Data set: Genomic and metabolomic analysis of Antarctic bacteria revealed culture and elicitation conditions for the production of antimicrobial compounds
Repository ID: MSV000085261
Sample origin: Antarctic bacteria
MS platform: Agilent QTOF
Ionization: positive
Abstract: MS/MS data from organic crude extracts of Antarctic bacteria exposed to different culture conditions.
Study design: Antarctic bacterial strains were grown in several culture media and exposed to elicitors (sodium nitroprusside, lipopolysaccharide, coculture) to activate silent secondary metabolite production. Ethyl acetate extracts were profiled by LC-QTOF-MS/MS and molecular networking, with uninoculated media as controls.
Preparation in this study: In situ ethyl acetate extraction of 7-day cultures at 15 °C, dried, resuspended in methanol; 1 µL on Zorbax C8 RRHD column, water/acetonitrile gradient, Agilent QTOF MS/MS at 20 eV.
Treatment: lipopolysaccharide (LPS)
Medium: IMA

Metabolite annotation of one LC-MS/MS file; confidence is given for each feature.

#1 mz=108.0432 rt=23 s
{50.015, 100}  {51.022, 57}[C4H3+ (loss of C2H3NO)]
{52.017, 30}  {53.004, 10}
{53.038, 16}[C4H5+ (loss of C2HNO)]  {53.997, 49}[C2NO+ (loss of C4H6)]
{54.034, 10}[C3H4N+ (loss of C3H2O)]  {55.019, 5}[C3H3O+ (loss of C3H3N)]
{55.934, 15}  {62.000, 9}
{62.015, 28}  {63.007, 2}
{63.021, 11}  {66.036, 7}
{75.008, 8}  {77.037, 2}
{80.048, 25}[C5H6N+ (loss of CO)]
Assignment: Ion C6H6NO+, likely [M+H]+ of C6H5NO; structure open. (p = 0.99).
Chance of each structure for C6H5NO [M+H]+: 5-methylidenepyridin-2-one, C=C1C=CC(=O)N=C1, p=0.08; 3-methylidenepyridin-2-one, C=C1C=CC=NC1=O, p=0.04; 1,4-benzoquinone imine, N=C1C=CC(=O)C=C1, p=0.03; something else, p=0.85

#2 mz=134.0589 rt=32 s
{50.014, 36}  {51.023, 100}[C4H3+ (loss of C4H5NO)]
{52.028, 24}  {53.013, 19}
{53.038, 32}[C4H5+ (loss of C4H3NO)]  {54.038, 6}
{55.030, 11}  {55.936, 19}
{61.006, 26}  {62.013, 32}
{62.991, 3}  {63.021, 37}[C5H3+ (loss of C3H5NO)]
{64.004, 5}  {64.021, 3}
{65.011, 39}  {65.037, 11}[C5H5+ (loss of C3H3NO)]
{68.007, 11}  {72.935, 11}
{73.018, 3}  {74.011, 9}
{76.005, 9}  {76.017, 20}
{77.009, 9}  {77.037, 8}[C6H5+ (loss of C2H3NO)]
{80.048, 9}[C5H6N+ (loss of C3H2O)]  {89.038, 16}[C7H5+ (loss of CH3NO)]
{92.047, 9}  {104.045, 6}
Assignment: Ion C8H8NO+, likely [M+H]+ of C8H7NO; structure open. (p = 0.90).
Chance of each structure for C8H7NO [M+H]+: Isoindolin-1-one, OC1=NCc2ccccc21, p=0.33; 4-ethynyl-3-methyl-1H-pyridin-2-one, C#Cc1cc[nH]c(=O)c1C, p=0.03; something else, p=0.64

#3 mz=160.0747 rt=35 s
{50.014, 10}  {51.022, 54}[C4H3+ (loss of C6H7NO)]
{52.028, 11}  {60.000, 2}
{62.012, 15}  {63.022, 13}[C5H3+ (loss of C5H7NO)]
{64.027, 7}  {74.013, 14}
{75.023, 3}  {76.028, 12}
{77.038, 100}[C6H5+ (loss of C4H5NO)]  {78.041, 6}
{86.011, 2}  {89.039, 24}[C7H5+ (loss of C3H5NO)]
{90.045, 5}  {91.048, 5}
{101.041, 3}  {102.046, 7}
{103.051, 4}  {104.047, 2}
{105.049, 4}  {114.044, 4}
{115.053, 16}[C9H7+ (loss of CH3NO)]  {116.055, 2}
{130.062, 5}  {131.071, 3}
{142.061, 2}
Assignment: Composition C10H10NO+; not identified further. (p = 1.00)

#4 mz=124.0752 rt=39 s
{50.014, 25}  {51.022, 77}[C4H3+ (loss of C3H7NO)]
{52.017, 19}[C3H2N+ (loss of C4H8O)]  {52.939, 19}
{53.038, 100}[C4H5+ (loss of C3H5NO)]  {53.942, 22}
{54.031, 12}  {55.936, 50}
{56.939, 37}  {57.935, 54}
{63.024, 19}[C5H3+ (loss of C2H7NO)]  {65.037, 21}[C5H5+ (loss of C2H5NO)]
{67.053, 34}[C5H7+ (loss of C2H3NO)]  {80.050, 67}[C5H6N+ (loss of C2H4O)]
{94.064, 21}[C6H8N+ (loss of CH2O)]
Assignment: Ion C7H10NO+, likely [M+H]+ of C7H9NO; structure open. (p = 0.96)

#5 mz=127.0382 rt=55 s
{50.015, 50}  {51.022, 100}[C4H3+ (loss of C2H4O3)]
{57.931, 5}  {62.015, 8}
{63.021, 18}[C5H3+ (loss of CH2O2 + H2O)]  {71.014, 13}[C3H3O2+ (loss of C3H4O)]
{74.017, 9}  {76.029, 18}
{85.008, 11}  {88.025, 7}
{102.036, 4}
Assignment: Composition C6H7O3+; not identified further. (p = 1.00)

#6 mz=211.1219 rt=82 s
{51.023, 33}[C4H3+ (loss of C10H12N2)]  {53.039, 16}[C4H5+ (loss of C10H10N2)]
{55.017, 16}  {62.013, 9}
{63.022, 11}[C5H3+ (loss of C9H12N2)]  {75.021, 6}
{76.017, 6}  {77.037, 58}[C6H5+ (loss of C8H10N2)]
{78.047, 11}  {81.033, 5}
{89.037, 24}[C7H5+ (loss of C7H10N2)]  {90.041, 6}
{101.038, 23}[C8H5+ (loss of C6H10N2)]  {102.045, 19}
{103.049, 8}  {108.016, 7}
{113.042, 10}  {114.043, 14}
{115.055, 46}[C9H7+ (loss of C5H8N2)]  {116.052, 8}
{117.056, 7}  {125.040, 8}
{126.045, 14}  {127.053, 100}[C10H7+ (loss of C4H8N2)]
{128.050, 83}[C9H6N+ (loss of C5H9N)]  {129.055, 32}
{130.054, 8}  {140.046, 16}
{141.055, 4}  {142.048, 14}
{153.055, 12}  {154.064, 76}[C11H8N+ (loss of C3H7N)]
{155.063, 33}  {180.066, 15}
{181.079, 21}  {182.075, 10}
Assignment: Ion C14H15N2+, likely [M+H]+ of C14H14N2; structure open. (p = 0.94).
Chance of each structure for C14H14N2 [M+H]+: 1-propyl-9H-pyrido[3,4-b]indole, CCCc1nccc2c1[nH]c1ccccc12, p=0.41; something else, p=0.59

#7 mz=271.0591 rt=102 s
{53.035, 4}  {55.016, 4}
{63.024, 6}[C5H3+]  {64.027, 3}
{65.038, 100}[C5H5+]  {66.043, 5}
{67.018, 10}[C4H3O+]  {68.996, 30}[C3HO2+]
{69.033, 3}  {75.023, 2}
{77.037, 12}[C6H5+ (loss of C9H6O5)]  {78.008, 4}
{78.042, 6}  {80.018, 3}
{81.029, 3}  {89.037, 3}
{91.054, 47}[C7H7+ (loss of C8H4O5)]  {93.031, 3}
{102.041, 6}  {108.022, 4}
{115.051, 12}  {118.038, 5}
{119.050, 7}[C8H7O+ (loss of C7H4O4)]  {125.032, 3}
{126.043, 5}  {128.058, 5}
{133.031, 3}  {139.050, 12}
{140.061, 5}  {145.060, 3}
{152.061, 7}  {153.013, 4}
{165.195, 4}  {167.047, 4}
{169.054, 3}  {228.047, 3}
Assignment: Composition C15H11O5+; not identified further. (p = 1.00)

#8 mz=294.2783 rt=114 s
{51.024, 8}[C4H3+]  {52.024, 4}
{53.038, 24}[C4H5+]  {55.016, 2}
{55.053, 62}[C4H7+]  {56.051, 12}[C3H6N+]
{57.033, 10}[C3H5O+]  {57.072, 9}
{58.037, 5}  {58.064, 10}[C3H8N+]
{65.038, 32}[C5H5+]  {66.045, 4}
{67.054, 100}[C5H7+]  {68.049, 9}[C4H6N+]
{69.070, 9}[C5H9+]  {77.036, 57}
{78.041, 6}  {79.054, 26}[C6H7+]
{80.049, 4}  {81.056, 7}
{81.068, 13}[C6H9+]  {82.066, 7}[C5H8N+]
{91.048, 11}  {94.072, 3}
{97.085, 7}  {106.062, 6}
{109.081, 2}  {127.053, 5}
{131.076, 3}  {134.086, 4}
{142.065, 3}  {177.059, 2}
{193.071, 5}
Assignment: Composition C19H36NO+; not identified further. (p = 1.00)

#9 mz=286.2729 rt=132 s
{55.042, 14}  {55.054, 16}[C4H7+]
{56.049, 45}[C3H6N+]  {56.056, 15}
{57.054, 30}  {57.070, 28}[C4H9+]
{58.064, 100}[C3H8N+]  {58.070, 54}
{61.008, 10}  {68.046, 30}
{69.915, 4}  {70.065, 39}[C4H8N+]
{71.068, 35}  {71.087, 12}[C5H11+]
{75.026, 11}  {77.037, 19}[C6H5+]
{86.057, 32}  {122.056, 19}
{122.067, 9}  {156.077, 15}
{241.086, 5}
Assignment: Composition C17H36NO2+; not identified further. (p = 0.97)

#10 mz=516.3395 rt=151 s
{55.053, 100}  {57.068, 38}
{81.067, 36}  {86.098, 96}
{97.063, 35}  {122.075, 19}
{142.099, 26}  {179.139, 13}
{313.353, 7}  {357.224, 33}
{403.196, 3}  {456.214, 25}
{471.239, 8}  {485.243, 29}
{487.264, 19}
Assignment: Unassigned.

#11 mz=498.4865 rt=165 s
{55.019, 2}  {55.053, 21}[C4H7+]
{56.058, 3}  {57.031, 3}
{57.069, 100}[C4H9+]  {58.025, 2}
{58.061, 4}  {58.073, 8}
{67.053, 6}[C5H7+]  {68.048, 7}
{68.057, 3}  {69.069, 3}
{70.065, 32}  {71.086, 17}[C5H11+]
{72.087, 4}  {73.027, 3}
{77.034, 3}  {81.068, 18}
{83.049, 3}  {83.082, 3}
{85.065, 5}[C5H9O+]  {85.098, 1}
{88.075, 23}  {95.083, 5}
{98.093, 1}  {102.089, 3}
{106.069, 1}  {111.077, 3}
{185.074, 1}  {199.128, 1}
{224.105, 3}  {227.196, 1}
{255.235, 2}  {258.136, 1}
{454.238, 2}  {486.273, 1}
Assignment: Composition C31H64NO3+; not identified further. (p = 0.93)
